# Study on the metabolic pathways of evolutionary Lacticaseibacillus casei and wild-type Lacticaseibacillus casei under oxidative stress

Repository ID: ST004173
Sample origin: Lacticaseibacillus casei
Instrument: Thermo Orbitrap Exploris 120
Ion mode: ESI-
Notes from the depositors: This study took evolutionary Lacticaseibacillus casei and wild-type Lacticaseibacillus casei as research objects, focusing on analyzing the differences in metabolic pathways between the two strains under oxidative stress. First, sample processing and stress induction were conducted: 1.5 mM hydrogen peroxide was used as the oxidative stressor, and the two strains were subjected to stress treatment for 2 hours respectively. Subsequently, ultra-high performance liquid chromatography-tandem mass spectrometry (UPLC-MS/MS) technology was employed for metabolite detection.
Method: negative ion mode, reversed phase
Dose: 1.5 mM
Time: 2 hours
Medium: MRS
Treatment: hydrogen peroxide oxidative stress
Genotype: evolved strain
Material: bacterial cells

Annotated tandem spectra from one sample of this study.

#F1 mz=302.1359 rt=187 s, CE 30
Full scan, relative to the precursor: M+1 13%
83.0250 | 4
127.0513 | 3
130.0874 | 11 "C6H12NO2- (C6H8N2O4 lost)"
138.0923 | 3
169.0983 | 5 "C8H13N2O2- (C4H7NO4 lost)"
187.1092 | 3
223.1088 | 8 "C11H15N2O3- (CH5NO3 lost)"
258.1460 | 6 "C11H20N3O4- (CO2 lost)"
267.0987 | 100 "C12H15N2O5- (H2O + NH3 lost)"
284.1254 | 12 "C12H18N3O5- (H2O lost)"
Ion formula C12H20N3O6-; adduct and structure open. Likely class: Polypeptides. May be an in-source fragment.

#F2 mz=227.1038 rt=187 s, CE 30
82.0662 | 42 "C5H8N- (C5H7NO4 lost)"
84.0819 | 18 "C5H10N- (C5H5NO4 lost)"
98.0613 | 7 "C5H8NO- (C5H7NO3 lost)"
109.0171 | 10 "C5H3NO2-•"
112.0768 | 13 "C6H10NO- (C4H5NO3 lost)"
113.0357 | 28 "C4H5N2O2- (C6H10O2 lost)"
114.0561 | 100 "C5H8NO2- (C5H7NO2 lost)"
140.0717 | 31 "C7H10NO2- (C3H5NO2 lost)"
156.1029 | 15 "C8H14NO2- (C2HNO2 lost)"
166.0878 | 11 "C9H12NO2- (CH3NO2 lost)"
183.1141 | 34 "C9H15N2O2- (CO2 lost)"
183.1484 | 10
210.0772 | 14 "C10H12NO4- (NH3 lost)"
227.1050 | 13 "C10H15N2O4- precursor"
Ion formula C10H15N2O4-; adduct and structure open. Likely class: Carboxylic acids and derivatives. May be an in-source fragment.

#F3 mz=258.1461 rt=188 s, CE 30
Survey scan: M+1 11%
87.0564 | 4 "C3H7N2O- (C8H13NO3 lost)"
101.0721 | 22 "C4H9N2O- (C7H11NO3 lost)"
127.0514 | 29 "C5H7N2O2- (C6H13NO2 lost)"
128.0354 | 14 "C5H6NO3- (C6H14N2O lost)"
130.0874 | 100 "C6H12NO2- (C5H8N2O2 lost)"
143.1191 | 22 "C7H15N2O- (C4H5NO3 lost)"
197.1306 | 2
214.1562 | 82 "C10H20N3O2- (CO2 lost)"
258.1461 | 96 "C11H20N3O4- precursor"
Ion formula C11H20N3O4-; adduct and structure open. Likely class: Carboxylic acids and derivatives. May be an in-source fragment.

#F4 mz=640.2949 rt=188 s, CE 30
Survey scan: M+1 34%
128.0354 | 7 "C5H6NO3-"
171.0778 | 17 "C7H11N2O3-"
363.1683 | 10 "C17H23N4O5-"
407.1570 | 8
424.2213 | 24
481.2423 | 44 "C21H33N6O7- (C6H9NO4 lost)"
525.2681 | 26 "C23H37N6O8- (C4H5NO3 lost)"
561.2317 | 100 "C25H33N6O9- (C2H9NO2 lost)"
578.2576 | 47 "C25H36N7O9- (C2H6O2 lost)"
579.2459 | 10
596.2668 | 12
605.2588 | 9 "C27H37N6O10- (H2O + NH3 lost)"
622.2842 | 25 "C27H40N7O10- (H2O lost)"
640.2953 | 44 "C27H42N7O11- precursor"
Ion C27H42N7O11-, likely [M-H]- of C27H43N7O11; structure open.

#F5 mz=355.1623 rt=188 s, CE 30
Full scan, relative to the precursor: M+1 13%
88.0404 | 19 "C3H6NO2-"
96.0091 | 10 "C4H2NO2-"
114.0197 | 42 "C4H4NO3-"
116.0717 | 20 "C5H10NO2-"
127.0513 | 26 "C5H7N2O2-"
131.0461 | 37 "C4H7N2O3-"
145.0616 | 8 "C5H9N2O3-"
185.0936 | 31 "C8H13N2O3- (C7H10N2O3 lost)"
210.0773 | 10 "C10H12NO4- (C5H11N3O2 lost)"
222.1248 | 54 "C11H16N3O2- (C4H7NO4 lost)"
238.0836 | 35 "C10H12N3O4- (C5H11NO2 lost)"
240.1355 | 100 "C11H18N3O3- (C4H5NO3 lost)"
311.1728 | 9 "C14H23N4O4- (CO2 lost)"
355.1613 | 45 "C15H23N4O6- precursor"
Ion formula C15H23N4O6-; adduct and structure open.

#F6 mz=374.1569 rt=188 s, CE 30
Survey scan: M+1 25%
114.0561 | 97 "C5H8NO2-"
128.0355 | 19 "C5H6NO3-"
130.0874 | 8 "C6H12NO2-"
145.0620 | 21 "C5H9N2O3-"
153.0672 | 12 "C7H9N2O2-"
197.1298 | 13 "C10H17N2O2- (C5H7NO6 lost)"
210.0777 | 18 "C10H12NO4- (C5H12N2O4 lost)"
224.0671 | 7 "C9H10N3O4- (C6H14O4 lost)"
224.1403 | 30 "C11H18N3O2- (C4H6O6 lost)"
227.1044 | 9 "C10H15N2O4- (C5H9NO4 lost)"
241.1195 | 100 "C11H17N2O4- (C4H7NO4 lost)"
259.1089 | 23 "C14H15N2O3- (CH9NO5 lost)"
268.1311 | 11 "C12H18N3O4- (C3H6O4 lost)"
356.1499 | 7
Ion C15H24N3O8-, likely [M-H]- of C15H25N3O8; structure open.

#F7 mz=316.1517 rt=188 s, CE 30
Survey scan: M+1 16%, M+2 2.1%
124.0406 | 12 "C6H6NO2- (C7H16N2O4 lost)"
128.0354 | 12 "C5H6NO3- (C8H16N2O3 lost)"
130.0875 | 42 "C6H12NO2- (C7H10N2O4 lost)"
141.0671 | 24 "C6H9N2O2- (C7H13NO4 lost)"
145.0620 | 6 "C5H9N2O3- (C8H13NO3 lost)"
167.0464 | 38 "C7H7N2O3- (C6H15NO3 lost)"
185.0569 | 17 "C7H9N2O4- (C6H13NO2 lost)"
187.1089 | 15 "C8H15N2O3- (C5H7NO3 lost)"
197.1297 | 6 "C10H17N2O2- (C3H5NO4 lost)"
210.0779 | 5 "C10H12NO4- (C3H10N2O2 lost)"
254.1512 | 41 "C12H20N3O3- (CH2O3 lost)"
281.1146 | 22 "C13H17N2O5- (H2O + NH3 lost)"
298.1410 | 100 "C13H20N3O5- (H2O lost)"
316.1500 | 16 "C13H22N3O6- precursor"
Ion formula C13H22N3O6-; adduct and structure open.

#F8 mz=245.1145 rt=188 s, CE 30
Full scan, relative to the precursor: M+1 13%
112.1012 | 8
113.0358 | 32 "C4H5N2O2- (C6H12O3 lost)"
116.0722 | 13 "C5H10NO2- (C5H7NO3 lost)"
116.8890 | 8
129.1034 | 17 "C6H13N2O- (C4H4O4 lost)"
130.0874 | 100 "C6H12NO2- (C4H5NO3 lost)"
140.0723 | 30 "C7H10NO2- (C3H7NO3 lost)"
156.1034 | 12 "C8H14NO2- (C2H3NO3 lost)"
166.0878 | 20 "C9H12NO2- (CH5NO3 lost)"
183.1137 | 64 "C9H15N2O2- (CH2O3 lost)"
190.9702 | 8
210.0779 | 52 "C10H12NO4- (H2O + NH3 lost)"
227.1047 | 67 "C10H15N2O4- (H2O lost)"
245.1151 | 10 "C10H17N2O5- precursor"
Ion C10H17N2O5-, likely [M-H]- of C10H18N2O5; structure open. Likely class: Carboxylic acids and derivatives.
Structure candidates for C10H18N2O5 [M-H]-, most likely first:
aspartylleucine, CC(C)CC(NC(=O)C(N)CC(=O)O)C(=O)O (0.16)
Asp-Ile, CCC(C)C(NC(=O)C(N)CC(=O)O)C(=O)O (0.14)
other (0.70)

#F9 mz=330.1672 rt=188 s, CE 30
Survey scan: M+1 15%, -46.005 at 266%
74.0246 | 21 "C2H4NO2-"
109.0171 | 23 "C5H3NO2-•"
115.0876 | 58 "C5H11N2O-"
116.0719 | 37 "C5H10NO2-"
128.0353 | 24 "C5H6NO3-"
130.0875 | 57 "C6H12NO2-"
152.0718 | 34 "C8H10NO2- (C6H14N2O4 lost)"
196.0617 | 85 "C9H10NO4- (C5H14N2O2 lost)"
199.0719 | 33 "C8H11N2O4- (C6H13NO2 lost)"
268.1674 | 20 "C13H22N3O3- (CH2O3 lost)"
295.1302 | 100 "C14H19N2O5- (H2O + NH3 lost)"
300.1935 | 27
312.1568 | 50 "C14H22N3O5- (H2O lost)"
330.1637 | 21 "C14H24N3O6- precursor"
Ion formula C14H24N3O6-; adduct and structure open.

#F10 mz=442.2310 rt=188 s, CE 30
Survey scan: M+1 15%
127.0516 | 25 "C5H7N2O2-"
128.0352 | 12 "C5H6NO3-"
145.0626 | 11 "C5H9N2O3-"
169.0986 | 9 "C8H13N2O2-"
198.1248 | 22 "C9H16N3O2-"
209.1299 | 13 "C11H17N2O2-"
224.1040 | 17 "C10H14N3O3-"
242.1149 | 51 "C10H16N3O4-"
248.1414 | 8
368.2316 | 8
398.2113 | 13
412.2206 | 9 "C18H30N5O6- (CH2O lost)"
424.2216 | 8
442.2313 | 100 "C19H32N5O7- precursor"
Ion C19H32N5O7-, likely [M-H]- of C19H33N5O7; structure open.

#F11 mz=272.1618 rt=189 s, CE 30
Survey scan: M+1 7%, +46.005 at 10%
87.0565 | 9 "C3H7N2O- (C9H15NO3 lost)"
88.0406 | 10 "C3H6NO2- (C9H16N2O2 lost)"
115.0878 | 7 "C5H11N2O- (C7H11NO3 lost)"
116.0718 | 50 "C5H10NO2- (C7H12N2O2 lost)"
129.1035 | 12 "C6H13N2O- (C6H9NO3 lost)"
130.0875 | 75 "C6H12NO2- (C6H10N2O2 lost)"
141.0673 | 12 "C6H9N2O2- (C6H13NO2 lost)"
155.0831 | 12 "C7H11N2O2- (C5H11NO2 lost)"
157.1346 | 13 "C8H17N2O- (C4H5NO3 lost)"
183.1152 | 5
200.1414 | 14 "C9H18N3O2- (C3H4O2 lost)"
204.0858 | 12
228.1721 | 75 "C11H22N3O2- (CO2 lost)"
272.1615 | 100 "C12H22N3O4- precursor"
Ion formula C12H22N3O4-; adduct and structure open. Likely class: Carboxylic acids and derivatives. May be an in-source fragment.

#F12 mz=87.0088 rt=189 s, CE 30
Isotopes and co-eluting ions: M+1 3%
41.0033 | 2 "C2HO- (CH2O2 lost)"
43.0189 | 4 "C2H3O- (CO2 lost)"
59.0137 | 1 "C2H3O2- (CO lost)"
87.0088 | 100 "C3H3O3- precursor"
Ion formula C3H3O3-; adduct and structure open. May be an in-source fragment.
